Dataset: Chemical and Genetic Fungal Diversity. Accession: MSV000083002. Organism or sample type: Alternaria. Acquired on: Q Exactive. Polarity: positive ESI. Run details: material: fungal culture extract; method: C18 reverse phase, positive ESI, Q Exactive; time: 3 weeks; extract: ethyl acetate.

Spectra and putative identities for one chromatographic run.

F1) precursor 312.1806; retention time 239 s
{109.0649, 17} [C7H9O+] / {121.0649, 34} [C8H9O+] / {137.0598, 36} [C8H9O2+] / {149.0598, 17} [C9H9O2+] / {167.0705, 9} [C9H11O3+] / {241.1225, 14} [C16H17O2+] / {259.1330, 22} [C16H19O3+] / {277.1436, 11} [C16H21O4+] / {295.1540, 100} [C16H23O5+] / {296.1573, 10}
Result: Likely formula C16H22O5 ([M+NH4]+, ion C16H26NO5+).

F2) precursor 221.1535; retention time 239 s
{93.0700, 19} [C7H9+] / {119.0856, 30} [C9H11+] / {133.1012, 20} [C10H13+] / {161.0962, 32} [C11H13O+] / {161.1326, 58} [C12H17+] / {175.1119, 34} [C12H15O+] / {185.1328, 21} [C14H17+] / {193.1588, 100} [C13H21O+] / {203.1433, 33} [C14H19O+] / {221.1535, 96} [C14H21O2+ (precursor)]
Result: The ion is C14H21O2+.

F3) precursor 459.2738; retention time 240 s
{123.0805, 8} [C8H11O+] / {233.1537, 7} [C15H21O2+] / {309.1848, 7} [C21H25O2+] / {327.1955, 37} [C21H27O3+] / {405.2423, 23} [C27H33O3+] / {423.2530, 100} [C27H35O4+] / {424.2562, 19} / {441.2633, 60} [C27H37O5+] / {442.2672, 12} / {459.2742, 42} [C27H39O6+ (precursor)]
Result: The ion is C27H39O6+. Class: Steroids and steroid derivatives.

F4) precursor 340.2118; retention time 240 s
{109.0649, 18} [C7H9O+] / {121.0649, 18} [C8H9O+] / {137.0599, 36} [C8H9O2+] / {194.1177, 31} [C11H16NO2+] / {220.9745, 65} / {243.9906, 52} / {259.1331, 15} [C16H19O3+] / {295.1541, 100} [C16H23O5+] / {305.1753, 13} [C18H25O4+] / {340.2148, 13} [C18H30NO5+ (precursor)]
Result: The ion is C18H30NO5+.

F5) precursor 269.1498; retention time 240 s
{96.0808, 30} [C6H10N+] / {145.1013, 8} [C11H13+] / {167.1544, 8} [C10H19N2+] / {187.1119, 17} / {195.1494, 66} [C11H19N2O+] / {205.1226, 10} / {223.1444, 45} [C12H19N2O2+] / {233.1174, 14} / {241.1548, 100} [C12H21N2O3+] / {269.1501, 31} [C13H21N2O4+ (precursor)]
Result: The ion is C13H21N2O4+.

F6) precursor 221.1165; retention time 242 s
{105.0700, 29} [C8H9+] / {119.0856, 48} [C9H11+] / {133.1013, 36} [C10H13+] / {161.0962, 72} [C11H13O+] / {161.1326, 75} / {175.1118, 84} [C12H15O+] / {193.1589, 47} / {203.1068, 46} [C13H15O2+] / {203.1431, 50} / {221.1171, 100} [C13H17O3+ (precursor)]
Result: Likely formula C13H16O3 ([M+H]+, ion C13H17O3+).

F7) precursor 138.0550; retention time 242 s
{77.0387, 2} / {92.0495, 3} / {93.0700, 4} / {95.0857, 3} / {97.0649, 2} / {110.0603, 3} / {120.0445, 100} [C7H6NO+] / {121.0285, 12} [C7H5O2+] / {121.0477, 5} / {138.0551, 15} [C7H8NO2+ (precursor)]
Result: The ion is C7H8NO2+.

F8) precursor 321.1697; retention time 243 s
{81.0700, 12} [C6H9+] / {105.0700, 19} [C8H9+] / {109.0649, 64} [C7H9O+] / {119.0857, 22} [C9H11+] / {133.0649, 21} [C9H9O+] / {137.0598, 94} [C8H9O2+] / {147.0805, 34} [C10H11O+] / {193.0862, 14} [C11H13O3+] / {303.1591, 18} [C18H23O4+] / {321.1692, 100} [C18H25O5+ (precursor)]
Result: The ion is C18H25O5+.

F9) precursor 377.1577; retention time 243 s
{145.1013, 2} [C11H13+] / {163.0728, 2} [C8H12NaO2+] / {177.0888, 4} [C9H14NaO2+] / {207.0991, 4} [C10H16NaO3+] / {317.1365, 2} [C16H22NaO5+] / {341.1741, 2} / {359.1479, 25} [C18H24NaO6+] / {359.1856, 3} / {360.1493, 2} / {377.1562, 100} [C18H26NaO7+ (precursor)]
Result: Likely formula C18H26O7 ([M+Na]+, ion C18H26NaO7+).

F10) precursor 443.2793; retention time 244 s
{123.0805, 15} [C8H11O+] / {311.2007, 20} [C21H27O2+] / {329.2110, 16} [C21H29O3+] / {349.2155, 7} [C24H29O2+] / {357.2060, 11} [C22H29O4+] / {389.2475, 9} [C27H33O2+] / {407.2581, 31} [C27H35O3+] / {425.2686, 100} [C27H37O4+] / {426.2720, 17} / {443.2794, 79} [C27H39O5+ (precursor)]
Result: The ion is C27H39O5+.

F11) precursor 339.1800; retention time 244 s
{107.0492, 34} [C7H7O+] / {131.0857, 24} [C10H11+] / {133.0649, 18} [C9H9O+] / {135.0806, 25} [C9H11O+] / {149.0962, 47} [C10H13O+] / {159.0806, 20} [C11H11O+] / {177.0912, 42} [C11H13O2+] / {195.1018, 19} [C11H15O3+] / {321.1700, 21} [C18H25O5+] / {339.1799, 100} [C18H27O6+ (precursor)]
Result: The ion is C18H27O6+.

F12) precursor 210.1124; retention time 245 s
{112.0394, 17} [C5H6NO2+] / {150.0551, 4} [C8H8NO2+] / {150.0913, 3} / {154.0499, 100} [C7H8NO3+] / {155.0534, 4} / {168.0655, 12} [C8H10NO3+] / {182.0814, 2} / {210.1125, 10} [C11H16NO3+ (precursor)]
Result: The ion is C11H16NO3+.

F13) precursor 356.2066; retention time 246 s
{62.0603, 27} / {107.0492, 13} [C7H7O+] / {135.0805, 10} [C9H11O+] / {149.0962, 22} [C10H13O+] / {177.0911, 19} [C11H13O2+] / {238.1802, 10} [C14H24NO2+] / {320.2585, 24} / {321.1701, 13} [C18H25O5+] / {339.1802, 100} [C18H27O6+] / {340.1837, 11}
Result: The ion is C18H30NO6+.

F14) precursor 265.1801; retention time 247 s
{127.0754, 23} [C7H11O2+] / {133.1013, 46} [C10H13+] / {145.1013, 25} [C11H13+] / {159.1169, 97} [C12H15+] / {161.0962, 48} [C11H13O+] / {167.1068, 38} [C10H15O2+] / {179.1068, 52} [C11H15O2+] / {187.1483, 42} [C14H19+] / {201.1640, 34} [C15H21+] / {247.1693, 100} [C16H23O2+]
Result: The ion is C16H25O3+.

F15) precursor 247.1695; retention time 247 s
{95.0856, 12} [C7H11+] / {105.0700, 12} [C8H9+] / {133.1013, 12} [C10H13+] / {145.1013, 29} [C11H13+] / {147.1169, 12} [C11H15+] / {159.1169, 51} [C12H15+] / {177.0911, 10} [C11H13O2+] / {187.1483, 53} [C14H19+] / {201.1639, 16} [C15H21+] / {247.1693, 100} [C16H23O2+ (precursor)]
Result: The ion is C16H23O2+.

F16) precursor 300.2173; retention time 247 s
{159.1169, 42} [C12H15+] / {161.0962, 12} [C11H13O+] / {167.1068, 18} [C10H15O2+] / {179.1069, 14} / {187.1483, 19} [C14H19+] / {201.1641, 15} [C15H21+] / {205.1225, 23} [C13H17O2+] / {247.1694, 100} [C16H23O2+] / {265.1801, 17} [C16H25O3+] / {272.0927, 15}
Result: Likely formula C16H26O4 ([M+NH4]+, ion C16H30NO4+).
Possible structures for C16H26O4 [M+NH4]+ (probability): CC12CCC3C(C)(C)C(O)CC(O)C3(C)C1CC(=O)O2, p=0.11; CC12CC(O)C3C(C)(C)C(O)CCC3(C)C1CC(=O)O2, p=0.06; not listed, p=0.83

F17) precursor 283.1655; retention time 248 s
{84.0809, 6} [C5H10N+] / {98.0965, 4} [C6H12N+] / {110.0965, 33} [C7H12N+] / {112.1121, 4} / {181.1702, 4} [C11H21N2+] / {209.1651, 39} [C12H21N2O+] / {237.1600, 26} [C13H21N2O2+] / {255.1705, 100} [C13H23N2O3+] / {256.1739, 8} / {283.1654, 86} [C14H23N2O4+ (precursor)]
Result: The ion is C14H23N2O4+. Class: Carboxylic acids and derivatives.

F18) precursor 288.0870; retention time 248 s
{113.0598, 10} [C6H9O2+] / {120.0445, 100} [C7H6NO+] / {121.0480, 4} / {123.0442, 12} [C7H7O2+] / {138.0552, 83} [C7H8NO2+] / {139.0587, 3} / {151.0392, 48} [C8H7O3+] / {243.0650, 4} / {270.0777, 5} / {271.0602, 24} [C15H11O5+]
Result: Likely formula C15H13NO5 ([M+H]+, ion C15H14NO5+).
Possible structures for C15H13NO5 [M+H]+ (probability): 2-[(2-hydroxy-5-methoxybenzoyl)amino]benzoic acid, COc1ccc(O)c(C(=O)Nc2ccccc2C(=O)O)c1, p=0.10; not listed, p=0.90

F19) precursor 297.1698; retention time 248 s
{107.0856, 22} [C8H11+] / {109.0649, 59} [C7H9O+] / {123.0805, 77} [C8H11O+] / {137.0598, 96} [C8H9O2+] / {147.0805, 21} [C10H11O+] / {151.0755, 51} [C9H11O2+] / {225.1276, 37} [C16H17O+] / {243.1381, 100} [C16H19O2+] / {261.1487, 67} [C16H21O3+] / {279.1592, 58} [C16H23O4+]
Result: The ion is C16H25O5+.

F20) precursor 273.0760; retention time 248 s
{199.0755, 8} [C13H11O2+] / {203.0704, 2} [C12H11O3+] / {217.0860, 2} / {227.0703, 19} [C14H11O3+] / {231.0652, 3} [C13H11O4+] / {245.0810, 13} [C14H13O4+] / {255.0653, 55} [C15H11O4+] / {256.0687, 4} / {258.0524, 2} / {273.0758, 100} [C15H13O5+ (precursor)]
Result: The ion is C15H13O5+.

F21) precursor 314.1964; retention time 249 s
{84.0809, 19} / {123.0805, 24} [C8H11O+] / {137.0598, 36} [C8H9O2+] / {151.0754, 23} [C9H11O2+] / {168.1020, 100} [C9H14NO2+] / {225.1275, 19} [C16H17O+] / {243.1382, 55} [C16H19O2+] / {261.1488, 47} [C16H21O3+] / {279.1592, 75} [C16H23O4+] / {297.1697, 21} [C16H25O5+]
Result: The ion is C16H28NO5+.

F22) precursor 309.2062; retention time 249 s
{71.0492, 38} [C4H7O+] / {81.0699, 22} [C6H9+] / {95.0856, 35} [C7H11+] / {109.0649, 74} [C7H9O+] / {121.1012, 23} / {135.1169, 35} [C10H15+] / {137.0598, 100} [C8H9O2+] / {273.1850, 28} [C18H25O2+] / {291.1955, 28} [C18H27O3+] / {309.2055, 31} [C18H29O4+ (precursor)]
Result: The ion is C18H29O4+.

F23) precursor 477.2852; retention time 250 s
{85.0649, 25} [C5H9O+] / {113.0598, 18} [C6H9O2+] / {190.0712, 21} / {335.2008, 14} / {405.2425, 26} [C27H33O3+] / {423.2531, 37} [C27H35O4+] / {441.2636, 100} [C27H37O5+] / {442.2674, 18} / {459.2744, 32} [C27H39O6+] / {477.2859, 94} [C27H41O7+ (precursor)]
Result: The ion is C27H41O7+.

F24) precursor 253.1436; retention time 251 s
{79.0543, 59} [C6H7+] / {111.0442, 90} [C6H7O2+] / {119.0856, 54} [C9H11+] / {137.0599, 100} [C8H9O2+] / {153.0547, 60} [C8H9O3+] / {157.1014, 51} [C12H13+] / {175.1119, 50} [C12H15O+] / {177.0911, 48} [C11H13O2+] / {217.1225, 84} [C14H17O2+] / {235.1324, 61} [C14H19O3+]
Result: The ion is C14H21O4+.

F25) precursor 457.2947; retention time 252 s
{71.0493, 100} [C4H7O+] / {83.0856, 47} [C6H11+] / {111.0806, 77} [C7H11O+] / {173.0963, 62} [C12H13O+] / {263.1433, 44} / {265.1591, 39} [C19H21O+] / {281.1538, 38} [C19H21O2+] / {351.1953, 39} / {439.2845, 41} [C28H39O4+] / {457.2942, 72} [C28H41O5+ (precursor)]
Result: The ion is C28H41O5+.

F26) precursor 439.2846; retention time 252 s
{71.0493, 95} [C4H7O+] / {97.0649, 67} [C6H9O+] / {111.0806, 87} [C7H11O+] / {151.0754, 49} [C9H11O2+] / {173.0963, 82} [C12H13O+] / {263.1425, 54} [C19H19O+] / {265.1592, 93} [C19H21O+] / {281.1518, 78} / {283.1697, 74} [C19H23O2+] / {439.2819, 100} [C28H39O4+ (precursor)]
Result: The ion is C28H39O4+. Co-elutes with F25, which gives this ion as a fragment: possibly formed in the source.

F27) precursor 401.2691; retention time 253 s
{81.0700, 87} [C6H9+] / {93.0700, 69} [C7H9+] / {95.0856, 100} [C7H11+] / {107.0856, 77} [C8H11+] / {109.1013, 71} [C8H13+] / {119.0857, 61} [C9H11+] / {121.1013, 63} / {133.1014, 72} [C10H13+] / {383.2610, 59} / {401.2659, 76} [C25H37O4+ (precursor)]
Result: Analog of terpestacin (CC1=CCC2(C)C(=O)C(=O)C(=C(C)CO)C2CCC(C)C(O)CCC(C)=CCC1); mass difference -2.0157, -H2. That gives C25H36O4 ([M+H]+). The formula is firmer than the structure.

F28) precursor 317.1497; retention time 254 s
{86.0965, 14} [C5H12N+] / {120.0445, 43} [C7H6NO+] / {156.1021, 34} [C8H14NO2+] / {162.0551, 12} [C9H8NO2+] / {186.0552, 93} [C11H8NO2+] / {199.0868, 11} [C12H11N2O+] / {204.0658, 79} [C11H10NO3+] / {255.1493, 17} [C16H19N2O+] / {271.1444, 11} [C16H19N2O2+] / {317.1498, 100} [C17H21N2O4+ (precursor)]
Result: Likely formula C17H20N2O4 ([M+H]+, ion C17H21N2O4+).

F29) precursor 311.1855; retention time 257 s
{81.0700, 34} [C6H9+] / {95.0856, 26} [C7H11+] / {109.0649, 56} [C7H9O+] / {123.0805, 91} [C8H11O+] / {137.0599, 100} [C8H9O2+] / {151.0755, 53} [C9H11O2+] / {225.1276, 38} [C16H17O+] / {243.1382, 92} [C16H19O2+] / {261.1488, 43} [C16H21O3+] / {293.1749, 46} [C17H25O4+]
Result: The ion is C17H27O5+.

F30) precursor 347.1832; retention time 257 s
{81.0700, 2} / {107.0856, 1} / {109.1012, 2} / {201.1640, 1} / {221.1171, 1} / {249.1482, 1} / {329.1726, 48} [C18H26NaO4+] / {329.2072, 2} / {330.1760, 5} / {347.1829, 100} [C18H28NaO5+ (precursor)]
Result: Likely formula C18H28O5 ([M+Na]+, ion C18H28NaO5+).

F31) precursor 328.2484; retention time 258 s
{71.0856, 43} [C5H11+] / {83.0856, 41} [C6H11+] / {95.0856, 27} [C7H11+] / {99.0805, 100} [C6H11O+] / {100.1121, 100} [C6H14N+] / {139.1119, 50} [C9H15O+] / {142.1228, 70} [C8H16NO+] / {173.1176, 37} [C9H17O3+] / {196.1334, 57} [C11H18NO2+] / {214.1439, 31} [C11H20NO3+]
Result: The ion is C18H34NO4+.

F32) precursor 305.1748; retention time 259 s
{81.0700, 16} [C6H9+] / {93.0700, 15} [C7H9+] / {95.0856, 16} [C7H11+] / {113.0598, 100} [C6H9O2+] / {131.0857, 17} [C10H11+] / {133.1013, 15} [C10H13+] / {137.0599, 17} [C8H9O2+] / {269.1548, 41} [C18H21O2+] / {287.1650, 43} [C18H23O3+] / {305.1743, 96} [C18H25O4+ (precursor)]
Result: Tentative composition C18H25O4+.

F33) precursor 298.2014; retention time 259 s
{81.0700, 24} [C6H9+] / {109.0649, 27} [C7H9O+] / {135.1169, 27} [C10H15+] / {137.0599, 78} [C8H9O2+] / {173.0962, 24} / {221.1537, 24} [C14H21O2+] / {239.1642, 37} [C14H23O3+] / {245.1538, 54} [C16H21O2+] / {263.1644, 100} [C16H23O3+] / {281.1752, 66} [C16H25O4+]
Result: The ion is C16H28NO4+.

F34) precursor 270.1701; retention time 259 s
{79.0543, 42} [C6H7+] / {81.0700, 61} [C6H9+] / {93.0700, 44} [C7H9+] / {95.0856, 43} [C7H11+] / {137.0599, 56} [C8H9O2+] / {153.0548, 42} [C8H9O3+] / {157.1014, 44} [C12H13+] / {177.0897, 63} / {217.1225, 83} [C14H17O2+] / {235.1323, 100} [C14H19O3+]
Result: The ion is C14H24NO4+.

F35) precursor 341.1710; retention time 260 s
{84.0809, 12} [C5H10N+] / {137.0598, 13} [C8H9O2+] / {168.1020, 45} [C9H14NO2+] / {267.1705, 55} [C14H23N2O3+] / {278.0505, 11} / {295.1655, 45} [C15H23N2O4+] / {313.1760, 60} [C15H25N2O5+] / {323.1588, 9} / {323.1868, 13} / {341.1708, 100} [C16H25N2O6+ (precursor)]
Result: Likely formula C16H24N2O6 ([M+H]+, ion C16H25N2O6+).

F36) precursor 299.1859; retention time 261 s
{81.0700, 17} [C6H9+] / {97.1013, 19} [C7H13+] / {109.0649, 25} [C7H9O+] / {125.0962, 27} [C8H13O+] / {137.0599, 92} [C8H9O2+] / {189.1122, 26} [C9H17O4+] / {194.0603, 17} / {245.1538, 47} [C16H21O2+] / {263.1644, 100} [C16H23O3+] / {281.1751, 63} [C16H25O4+]
Result: The ion is C16H27O5+.

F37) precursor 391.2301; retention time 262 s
{149.0234, 9} / {177.0884, 100} [C7H9N6+] / {178.0925, 4} / {207.0990, 84} [C8H11N6O+] / {208.1022, 5} / {253.1408, 5} / {283.1514, 39} / {284.1543, 4} / {301.1622, 2} [C11H21N6O4+] / {359.1461, 2}
Result: Level 2: Hexa(methoxymethyl)melamine | C15H30N6O6 | [M+H]+ | COCN(COC)c1nc(N(COC)COC)nc(N(COC)COC)n1 Isomers are not excluded. (Organic nitrogen compounds / Organonitrogen compounds)

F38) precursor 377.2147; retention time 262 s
{145.1013, 7} / {163.0728, 38} [C6H7N6+] / {177.0884, 94} [C7H9N6+] / {207.0990, 100} [C8H11N6O+] / {239.1252, 13} / {269.1357, 19} / {283.1516, 32} [C11H19N6O3+] / {317.1359, 18} / {341.1746, 7} / {359.1836, 39}
Result: C14H28N6O6, seen as [M+H]+; assigned to COCN(CO)c1nc(N(COC)COC)nc(N(COC)COC)n1. Class: Organonitrogen compounds.
Possible structures for C14H28N6O6 [M+H]+ (probability): COCN(CO)c1nc(N(COC)COC)nc(N(COC)COC)n1, p=0.91; not listed, p=0.09
